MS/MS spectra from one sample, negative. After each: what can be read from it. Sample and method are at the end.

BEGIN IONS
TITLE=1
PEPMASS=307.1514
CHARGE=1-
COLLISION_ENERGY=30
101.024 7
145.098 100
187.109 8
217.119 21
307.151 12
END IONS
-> Ion formula C12H23N2O7-; adduct and structure open. Confidence 1.00. Retention 0.7 min.
Peak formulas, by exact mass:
- 307.151 = precursor
- 217.119 = C9H17N2O4- (C3H6O3 lost)
- 187.109 = C8H15N2O3- (C4H8O4 lost)
- 145.098 = C6H13N2O2- (C6H10O5 lost)
- 101.024 = C4H5O3-

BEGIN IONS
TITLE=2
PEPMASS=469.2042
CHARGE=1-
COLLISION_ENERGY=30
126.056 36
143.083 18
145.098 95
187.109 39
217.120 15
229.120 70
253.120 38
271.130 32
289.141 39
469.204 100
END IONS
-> Ion formula C18H33N2O12-; adduct and structure open. Confidence 0.99. Retention 0.7 min.
Peak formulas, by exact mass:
- 469.204 = precursor
- 289.141 = C12H21N2O6- (C6H12O6 lost)
- 271.130 = C12H19N2O5- (C6H14O7 lost)
- 253.120 = C12H17N2O4-
- 229.120 = C10H17N2O4-
- 217.120 = C9H17N2O4-
- 187.109 = C8H15N2O3-
- 145.098 = C6H13N2O2-
- 143.083 = C6H11N2O2-
- 126.056 = C6H8NO2-

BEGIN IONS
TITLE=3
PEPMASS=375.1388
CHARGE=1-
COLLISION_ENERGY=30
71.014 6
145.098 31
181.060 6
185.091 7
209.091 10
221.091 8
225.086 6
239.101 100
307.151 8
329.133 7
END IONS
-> Ion formula C13H24N2NaO9-; adduct and structure open. Likely class: Carboxylic acids and derivatives. Another ion of the same compound would help confirm this. Confidence 0.98. Retention 0.7 min.
Peak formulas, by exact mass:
- 329.133 = C12H22N2NaO7- (CH2O2 lost)
- 307.151 = C12H23N2O7- (CHNaO2 lost)
- 239.101 = C9H16N2NaO4- (C4H8O5 lost)
- 225.086 = C8H14N2NaO4- (C5H10O5 lost)
- 221.091 = C9H14N2NaO3- (C4H10O6 lost)
- 209.091 = C8H14N2NaO3- (C5H10O6 lost)
- 185.091 = C6H14N2NaO3- (C7H10O6 lost)
- 181.060 = C6H10N2NaO3- (C7H14O6 lost)
- 145.098 = C6H13N2O2-
- 71.014 = C3H3O2-

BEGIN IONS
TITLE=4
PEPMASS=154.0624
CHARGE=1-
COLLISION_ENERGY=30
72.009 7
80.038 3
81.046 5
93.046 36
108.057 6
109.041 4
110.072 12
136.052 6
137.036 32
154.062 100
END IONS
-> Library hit: histidine; C6H9N3O2; [M-H]-; NC(Cc1cnc[nH]1)C(=O)O. Retention 0.7 min.
Peak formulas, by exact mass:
- 154.062 = precursor
- 137.036 = C6H5N2O2- (NH3 lost)
- 136.052 = C6H6N3O- (H2O lost)
- 110.072 = C5H8N3- (CO2 lost)
- 109.041 = C5H5N2O- (CH3NO lost)
- 108.057 = C5H6N3- (CH2O2 lost)
- 93.046 = C5H5N2- (CH3NO2 lost)
- 81.046 = C4H5N2- from *Cc1cnc[nH]1
- 72.009 = C2H2NO2- (C4H6N2 lost)

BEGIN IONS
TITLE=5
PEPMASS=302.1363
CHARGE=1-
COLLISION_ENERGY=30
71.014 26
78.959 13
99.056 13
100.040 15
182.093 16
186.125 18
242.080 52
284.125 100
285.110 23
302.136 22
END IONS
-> Ion C12H20N3O6-, likely [M-H]- of C12H21N3O6; structure open. Confidence 0.83. Retention 0.8 min.
Ranked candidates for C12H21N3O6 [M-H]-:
- Nicotianamine, NC(CCNC(CCN1CCC1C(=O)O)C(=O)O)C(=O)O, p=53%
- something else, p=47%
Peak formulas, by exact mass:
- 302.136 = precursor
- 284.125 = C12H18N3O5- (H2O lost)
- 242.080 = C11H14O6-•
- 186.125 = C8H16N3O2- (C4H4O4 lost)
- 182.093 = C8H12N3O2- (C4H8O4 lost)
- 100.040 = C4H6NO2-
- 99.056 = C4H7N2O-
- 71.014 = C3H3O2-

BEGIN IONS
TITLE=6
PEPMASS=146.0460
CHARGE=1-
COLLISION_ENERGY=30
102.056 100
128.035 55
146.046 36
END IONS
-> glutamic acid, NC(CCC(=O)O)C(=O)O; C5H9NO4, [M-H]-. No standard was run. Confidence 0.96. Retention 0.8 min.
Ranked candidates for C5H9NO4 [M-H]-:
- glutamic acid, NC(CCC(=O)O)C(=O)O, p=96%
- something else, p=4%
Peak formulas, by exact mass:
- 146.046 = precursor
- 128.035 = C5H6NO3- (H2O lost)
- 102.056 = C4H8NO2- (CO2 lost)

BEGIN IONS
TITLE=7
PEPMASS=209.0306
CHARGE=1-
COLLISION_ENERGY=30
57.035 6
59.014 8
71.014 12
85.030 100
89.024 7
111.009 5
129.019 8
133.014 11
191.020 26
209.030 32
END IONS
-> [M-H]-, C6H10O8, O=C(O)C(O)C(O)C(O)C(O)C(=O)O, Mucic acid [level 2] Regioisomers cannot be ruled out by MS2. (Organic oxygen compounds > Organooxygen compounds). Retention 0.8 min.
Peak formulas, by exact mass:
- 209.030 = precursor
- 191.020 = C6H7O7- (H2O lost)
- 133.014 = C4H5O5- from *C(O)C(O)C(O)C(=O)O
- 129.019 = C5H5O4- (CH4O4 lost)
- 89.024 = C3H5O3- (C3H4O5 lost)
- 85.030 = C4H5O2- (C2H4O6 lost)
- 71.014 = C3H3O2- (C3H6O6 lost)
- 59.014 = C2H3O2- acetate or sugar cross-ring ion
- 57.035 = C3H5O- (C3H4O7 lost)

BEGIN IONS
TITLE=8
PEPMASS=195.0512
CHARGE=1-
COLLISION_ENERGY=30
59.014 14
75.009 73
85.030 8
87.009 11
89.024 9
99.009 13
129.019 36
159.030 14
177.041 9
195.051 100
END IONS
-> Formula C6H12O7, ion [M-H]-. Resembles Gluconic acid (O=C(O)C(O)C(O)C(O)C(O)CO) but not peak for peak; possibly an isomer. A positional isomer or stereoisomer could give the same spectrum. (Organic oxygen compounds > Organooxygen compounds). Retention 0.8 min.
Peak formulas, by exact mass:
- 195.051 = precursor
- 177.041 = C6H9O6- (H2O lost)
- 159.030 = C6H7O5- (2 H2O lost)
- 129.019 = C5H5O4- (CH6O3 lost)
- 99.009 = C4H3O3- (C2H8O4 lost)
- 89.024 = C3H5O3- (C3H6O4 lost)
- 87.009 = C3H3O3- (C3H8O4 lost)
- 85.030 = C4H5O2- (C2H6O5 lost)
- 75.009 = C2H3O3- (C4H8O4 lost)
- 59.014 = C2H3O2- (C4H8O5 lost)

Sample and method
Instrument: Thermo Scientific Q Exactive Plus
